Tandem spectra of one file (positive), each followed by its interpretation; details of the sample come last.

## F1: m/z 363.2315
major: 93.070 [C7H9+]; 95.085 [C7H11+]; 107.085 [C8H11+]; 121.065 [C8H9O+]; 145.101 [C11H13+]; 157.101 [C12H13+]; 183.116 [C14H15+]; 185.132 [C14H17+]; 191.106 [C12H15O2+]; 249.163 [C19H21+]; 264.187 [C20H24+•]; 277.160; 317.226 [C24H29+]; 345.221 [C25H29O+]; 363.232 [C25H31O2+ (precursor)]. minor: 105.033 [C7H5O+]; 105.070 [C8H9+]; 109.101 [C8H13+]; 119.085 [C9H11+]; 121.101 [C9H13+]; 133.101 [C10H13+]; 159.116 [C12H15+]; 171.117 [C13H15+]; 173.096 [C12H13O+]; 186.136; 223.148 [C17H19+]; 225.163 [C17H21+]; 303.210 [C23H27+].
-> Composition C25H31O2+; not identified further. RT 6.0 min.

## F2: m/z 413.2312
major: 95.085 [C7H11+]; 107.085 [C8H11+]; 135.080 [C9H11O+]; 157.101 [C12H13+]; 173.096 [C12H13O+]; 197.132 [C15H17+]; 215.143 [C15H19O+]; 216.146; 225.127 [C16H17O+]; 243.138 [C16H19O2+]; 247.147 [C19H19+]; 253.195 [C19H25+]; 349.215 [C24H29O2+]; 377.210 [C25H29O3+]. minor: 81.070 [C6H9+]; 109.065 [C7H9O+]; 109.101 [C8H13+]; 145.101 [C11H13+]; 171.117 [C13H15+]; 201.127 [C14H17O+]; 221.132 [C17H17+]; 223.148 [C17H19+]; 239.143 [C17H19O+]; 251.179 [C19H23+]; 315.210 [C24H27+]; 331.204 [C24H27O+]; 361.216; 395.221 [C25H31O4+].
-> Composition C25H33O5+; not identified further. RT 5.5 min.

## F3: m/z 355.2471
major: 67.054 [C5H7+]; 69.070 [C5H9+]; 79.054 [C6H7+]; 81.070 [C6H9+]; 93.070 [C7H9+]; 95.085 [C7H11+]; 105.070 [C8H9+]; 107.085 [C8H11+]; 109.101 [C8H13+]; 119.085 [C9H11+]; 121.101 [C9H13+]; 123.117 [C9H15+]; 131.085 [C10H11+]; 133.101 [C10H13+]; 135.080 [C9H11O+]; 135.117 [C10H15+]; 145.101 [C11H13+]; 147.117 [C11H15+]; 149.096 [C10H13O+]; 149.132 [C11H17+]; 153.091; 163.111 [C11H15O+]; 163.148 [C12H19+]; 181.122; 195.138; 241.195; 277.216; 337.176.
-> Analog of MG 18:3; mass difference +1.9793, +O -CH2. Likely C20H34O5, observed as [M+H]+. The formula is firmer than the structure. RT 5.0 min.

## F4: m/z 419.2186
major: 184.086 [C11H13NaO+•]; 216.075 [C11H13NaO3+•]; 268.143 [C16H21NaO2+•]; 419.217 [C25H32NaO4+ (precursor)]. minor: 69.070 [C5H9+]; 81.070 [C6H9+]; 95.085 [C7H11+]; 99.080 [C6H11O+]; 107.085 [C8H11+]; 109.101 [C8H13+]; 119.085 [C9H11+]; 120.089; 121.101 [C9H13+]; 135.080 [C9H11O+]; 139.039 [C7H7O3+]; 179.143 [C12H19O+]; 197.094 [C12H14NaO+]; 211.109 [C13H16NaO+]; 237.127 [C17H17O+]; 244.106; 253.121 [C17H17O2+]; 267.135 [C16H20NaO2+]; 269.150; 279.137 [C19H19O2+]; 307.168 [C21H23O2+]; 333.176; 375.230 [C24H32NaO2+]; 401.241.
-> Composition C25H32NaO4+; not identified further. Another ion of the same compound would help confirm this. RT 6.2 min.

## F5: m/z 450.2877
major: 55.055 [C4H7+]; 58.995 [C2H3S+]; 67.054 [C5H7+]; 69.070 [C5H9+]; 71.085 [C5H11+]; 81.070 [C6H9+]; 83.085 [C6H11+]; 86.990 [C3H3OS+]; 95.085 [C7H11+]; 99.080 [C6H11O+]; 101.096 [C6H13O+]; 105.000 [C3H5O2S+]; 107.085 [C8H11+]; 109.101 [C8H13+]; 121.101 [C9H13+]; 123.117 [C9H15+]; 137.133 [C10H17+]; 173.132 [C13H17+]; 177.088; 205.089 [C9H17O3S+]; 207.099; 279.231 [C18H31O2+]; 280.235; 310.107; 338.231 [C19H32NO4+]; 355.230 [C20H35O3S+]; 401.235 [C21H37O5S+]; 450.288 [C22H44NO6S+ (precursor)].
-> Ion C22H44NO6S+, likely [M+NH4]+ of C22H40O6S; structure open. RT 6.3 min.

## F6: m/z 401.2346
major: 55.054 [C4H7+]; 58.995 [C2H3S+]; 67.054 [C5H7+]; 81.070 [C6H9+]; 83.085 [C6H11+]; 86.990 [C3H3OS+]; 95.085 [C7H11+]; 105.000 [C3H5O2S+]; 107.085 [C8H11+]; 109.101 [C8H13+]; 123.117 [C9H15+]; 137.132 [C10H17+]; 205.089 [C9H17O3S+]; 279.231 [C18H31O2+]; 401.234 [C21H37O5S+ (precursor)]. minor: 69.070 [C5H9+]; 93.070 [C7H9+]; 97.101 [C7H13+]; 99.080 [C6H11O+]; 101.096 [C6H13O+]; 121.101 [C9H13+]; 135.117 [C10H15+]; 147.117 [C11H15+]; 149.132 [C11H17+]; 151.148 [C11H19+]; 173.132 [C13H17+]; 209.153 [C13H21O2+]; 261.221 [C18H29O+].
-> Precursor ion composition C21H37O5S+; no structure assigned. Co-elutes with F5, which gives this ion as a fragment: possibly formed in the source. RT 6.3 min.

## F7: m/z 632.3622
major: 632.359 [C30H51N5NaO8+ (precursor)]. minor: 234.109 [C11H17NNaO3+]; 301.188 [C16H26N2NaO2+]; 326.168; 347.193; 385.273 [C25H37O3+]; 390.235; 427.270; 456.280 [C21H38N5O6+]; 487.251 [C23H36N4NaO6+]; 515.318; 544.346 [C27H47N5NaO5+]; 588.372 [C29H51N5NaO6+]; 602.351 [C29H49N5NaO7+]; 603.351; 604.367 [C29H51N5NaO7+]; 614.350 [C30H49N5NaO7+]; 615.354.
-> Ion C30H51N5NaO8+, likely [M+Na]+ of C30H51N5O8; structure open. Class: Peptidomimetics. RT 5.3 min.

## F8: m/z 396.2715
major: 253.195 [C19H25+]; 254.198; 321.239 [C18H34NaO3+]; 334.271 [C19H37NNaO2+]; 336.251 [C18H35NNaO3+]; 396.270 [C20H39NNaO5+ (precursor)]. minor: 67.054 [C5H7+]; 69.070 [C5H9+]; 81.070 [C6H9+]; 93.070 [C7H9+]; 95.085 [C7H11+]; 105.070 [C8H9+]; 107.085 [C8H11+]; 109.065 [C7H9O+]; 109.101 [C8H13+]; 119.085 [C9H11+]; 121.101 [C9H13+]; 133.101 [C10H13+]; 135.117 [C10H15+]; 145.101 [C11H13+]; 147.117 [C11H15+]; 157.101 [C12H13+]; 159.117 [C12H15+]; 171.117 [C13H15+]; 177.088 [C9H14NaO2+]; 201.128 [C14H17O+]; 257.149; 378.260 [C20H37NNaO4+].
-> Ion C20H39NNaO5+, likely [M+Na]+ of C20H39NO5; structure open. RT 5.6 min.
Ranked candidates for C20H39NO5 [M+Na]+: sphingofungin B1, CCCCCCC(O)CCCCCCC=CC(O)CC(O)C(N)C(=O)O (0.18) | CC1NC(CC(CCCO)CCCCCCC(O)CC(=O)O)CCC1O (in silico) (0.03) | something else (0.79)

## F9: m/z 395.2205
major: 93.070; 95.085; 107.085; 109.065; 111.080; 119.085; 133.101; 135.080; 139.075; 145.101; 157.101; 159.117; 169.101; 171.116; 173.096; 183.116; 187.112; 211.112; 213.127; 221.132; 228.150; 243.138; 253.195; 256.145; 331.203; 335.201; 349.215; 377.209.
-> No confident match or formula. RT 5.1 min.

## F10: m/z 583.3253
major: 81.070 [C6H9+]; 95.085 [C7H11+]; 109.065 [C7H9O+]; 123.044 [C7H7O2+]; 123.080 [C8H11O+]; 137.060 [C8H9O2+]; 141.091 [C8H13O2+]; 151.039 [C8H7O3+]; 165.127 [C11H17O+]; 167.034 [C8H7O4+]; 169.049 [C8H9O4+]; 193.049 [C10H9O4+]; 195.028 [C9H7O5+]; 205.049 [C11H9O4+]; 273.112 [C16H17O4+]; 291.122 [C16H19O5+]; 293.211 [C18H29O3+]; 583.326 [C34H47O8+ (precursor)]. minor: 67.054 [C5H7+]; 79.054 [C6H7+]; 81.033 [C5H5O+]; 105.070 [C8H9+]; 177.054 [C10H9O3+]; 181.049 [C9H9O4+]; 245.117 [C15H17O3+]; 275.200 [C18H27O2+]; 292.126; 294.214.
-> Composition C34H47O8+; not identified further. RT 5.4 min.

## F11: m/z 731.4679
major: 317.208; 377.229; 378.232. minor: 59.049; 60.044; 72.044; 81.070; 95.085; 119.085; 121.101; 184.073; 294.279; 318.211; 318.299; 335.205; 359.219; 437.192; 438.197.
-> No annotation. RT 6.1 min.

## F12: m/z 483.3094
major: 69.070 [C5H9+]; 81.070 [C6H9+]; 93.070 [C7H9+]; 95.085 [C7H11+]; 97.065 [C6H9O+]; 107.085 [C8H11+]; 109.101 [C8H13+]; 119.085 [C9H11+]; 121.101 [C9H13+]; 123.117 [C9H15+]; 133.101 [C10H13+]; 139.112 [C9H15O+]; 155.085 [C12H11+]; 173.096 [C12H13O+]; 175.148 [C13H19+]; 195.119; 211.111 [C15H15O+]; 213.127 [C15H17O+]; 223.147 [C17H19+]; 225.127 [C16H17O+]; 263.143 [C19H19O+]; 265.158 [C19H21O+]; 267.174 [C19H23O+]; 285.185 [C19H25O2+]; 317.189; 387.267 [C28H35O+]; 405.278 [C28H37O2+]; 483.309 [C30H43O5+ (precursor)].
-> The ion is best explained as C30H43O5+. RT 6.0 min.

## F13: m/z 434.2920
major: 69.070 [C5H9+]; 81.070 [C6H9+]; 83.085 [C6H11+]; 95.085 [C7H11+]; 97.101 [C7H13+]; 109.101 [C8H13+]; 120.011 [C3H6NO2S+]; 122.027 [C3H8NO2S+]; 212.107; 356.261 [C20H38NO2S+]; 378.180; 402.266 [C21H40NO4S+]; 403.270. minor: 67.054 [C5H7+]; 93.070 [C7H9+]; 99.080 [C6H11O+]; 107.085 [C8H11+]; 119.085 [C9H11+]; 121.101 [C9H13+]; 123.117 [C9H15+]; 133.101 [C10H13+]; 134.096 [C9H12N+]; 161.132 [C12H17+]; 245.226; 263.236 [C18H31O+]; 295.206; 316.669; 417.242.
-> Ion C22H44NO5S+, likely [M+H]+ of C22H43NO5S; structure open. RT 5.6 min.

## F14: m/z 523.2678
major: 81.070 [C6H9+]; 93.070 [C7H9+]; 95.049 [C6H7O+]; 95.085 [C7H11+]; 107.085 [C8H11+]; 109.065 [C7H9O+]; 123.044 [C7H7O2+]; 131.085 [C10H11+]; 141.054 [C7H9O3+]; 143.085 [C11H11+]; 145.101 [C11H13+]; 157.101 [C12H13+]; 161.096 [C11H13O+]; 169.101 [C13H13+]; 171.116 [C13H15+]; 175.112 [C12H15O+]; 185.096 [C13H13O+]; 187.148 [C14H19+]; 203.106 [C13H15O2+]; 211.147 [C16H19+]; 221.116 [C13H17O3+]; 239.106 [C16H15O2+]; 295.169 [C20H23O2+]; 307.168 [C21H23O2+]; 309.183; 365.211 [C24H29O3+]; 505.258 [C31H37O6+]; 523.268 [C31H39O7+ (precursor)].
-> Ion formula probably C31H39O7+. RT 5.6 min.

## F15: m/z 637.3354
major: 81.070 [C6H9+]; 95.049 [C6H7O+]; 95.085 [C7H11+]; 107.085 [C8H11+]; 109.101 [C8H13+]; 121.101 [C9H13+]; 123.044 [C7H7O2+]; 133.101 [C10H13+]; 141.054 [C7H9O3+]; 147.117 [C11H15+]; 159.117 [C12H15+]; 167.034 [C8H7O4+]; 185.096 [C13H13O+]; 187.112 [C13H15O+]; 189.127 [C13H17O+]; 195.028 [C9H7O5+]; 203.106 [C13H15O2+]; 203.179 [C15H23+]; 205.122 [C13H17O2+]; 219.174 [C15H23O+]; 221.117 [C13H17O3+]; 223.132 [C13H19O3+]; 259.096 [C15H15O4+]; 329.211 [C21H29O3+]; 369.241 [C24H33O3+]; 425.303 [C28H41O3+]; 619.324 [C37H47O8+]; 620.328.
-> Ion C37H49O9+; neutral C37H48O9, RDBE 14; structure open. RT 5.2 min.

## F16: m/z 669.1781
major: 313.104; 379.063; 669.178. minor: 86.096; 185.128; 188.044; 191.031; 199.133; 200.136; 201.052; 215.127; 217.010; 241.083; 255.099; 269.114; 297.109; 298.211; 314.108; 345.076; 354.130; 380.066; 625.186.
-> Not annotated. RT 5.7 min.

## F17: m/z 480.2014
major: 160.075 [C10H10NO+]; 163.039 [C9H7O3+]; 189.018; 194.117 [C11H16NO2+]; 207.028 [C10H7O5+]; 303.122 [C17H19O5+]; 453.306. minor: 58.065 [C3H8N+]; 70.065; 81.070 [C6H9+]; 95.085; 132.081; 157.097; 161.079; 175.107; 178.086 [C10H12NO2+]; 181.049 [C9H9O4+]; 190.086 [C11H12NO2+]; 205.049 [C11H9O4+]; 212.128; 217.049 [C12H9O4+]; 257.117 [C16H17O3+]; 271.165; 285.111 [C17H17O4+]; 304.125; 368.254; 444.180; 462.189 [C27H28NO6+].
-> Ion C27H30NO7+; neutral C27H29NO7, RDBE 14; structure open. RT 5.6 min.

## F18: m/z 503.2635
major: 81.070 [C6H9+]; 83.085 [C6H11+]; 95.049 [C6H7O+]; 95.085 [C7H11+]; 109.065 [C7H9O+]; 111.044 [C6H7O2+]; 121.101 [C9H13+]; 123.117 [C9H15+]; 133.101 [C10H13+]; 147.080 [C10H11O+]; 161.096 [C11H13O+]; 175.075 [C11H11O2+]; 245.153 [C16H21O2+]; 433.185 [C23H29O8+]; 485.252 [C28H37O7+]; 503.262 [C28H39O8+ (precursor)]. minor: 93.070 [C7H9+]; 107.085 [C8H11+]; 109.101 [C8H13+]; 119.085 [C9H11+]; 121.065 [C8H9O+]; 135.080 [C9H11O+]; 137.059 [C8H9O2+]; 145.101 [C11H13+]; 149.096 [C10H13O+]; 163.074; 175.111 [C12H15O+]; 177.089.
-> Ion formula probably C28H39O8+. RT 5.2 min.

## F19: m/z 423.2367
major: 153.054 [C8H9O3+]; 179.034 [C9H7O4+]; 181.049 [C9H9O4+]; 193.086 [C11H13O3+]; 197.044 [C9H9O5+]; 221.080 [C12H13O4+]; 247.096 [C14H15O4+]; 301.143; 369.205 [C23H29O4+]; 387.216 [C23H31O5+]; 388.219. minor: 69.070 [C5H9+]; 71.049 [C4H7O+]; 81.070 [C6H9+]; 93.070 [C7H9+]; 95.085 [C7H11+]; 107.085 [C8H11+]; 109.101 [C8H13+]; 121.101 [C9H13+]; 123.117 [C9H15+]; 135.117 [C10H15+]; 235.169 [C15H23O2+]; 247.169 [C16H23O2+]; 261.148 [C16H21O3+]; 299.163; 370.208; 405.227 [C23H33O6+]; 405.279.
-> Ion C23H35O7+, likely [M+H]+ of C23H34O7; structure open. RT 5.5 min.

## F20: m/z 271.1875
major: 151.112 [C10H15O+]; 271.188 [C13H28NaO4+ (precursor)]. minor: 67.054 [C5H7+]; 69.070 [C5H9+]; 81.033 [C5H5O+]; 81.070 [C6H9+]; 83.049 [C5H7O+]; 93.070 [C7H9+]; 95.049 [C6H7O+]; 95.085 [C7H11+]; 107.085 [C8H11+]; 109.065 [C7H9O+]; 109.101 [C8H13+]; 113.059 [C6H9O2+]; 121.101 [C9H13+]; 133.101 [C10H13+]; 152.115; 157.101; 159.020; 163.111; 165.088; 183.116; 197.133; 211.112; 217.159; 225.128; 243.138; 253.120.
-> Ion C13H28NaO4+, likely [M+Na]+ of C13H28O4; structure open. Another ion of the same compound would help confirm this. RT 4.9 min.

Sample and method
Organism or sample type: Alternaria
Instrument: Q Exactive
Study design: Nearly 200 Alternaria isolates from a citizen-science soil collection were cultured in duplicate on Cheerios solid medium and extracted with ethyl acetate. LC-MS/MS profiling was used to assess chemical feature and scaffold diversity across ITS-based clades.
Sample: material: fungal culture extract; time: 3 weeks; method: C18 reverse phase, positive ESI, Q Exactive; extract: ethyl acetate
Dataset: Chemical and Genetic Fungal Diversity
Keywords: LCMS, ALTERNARIA
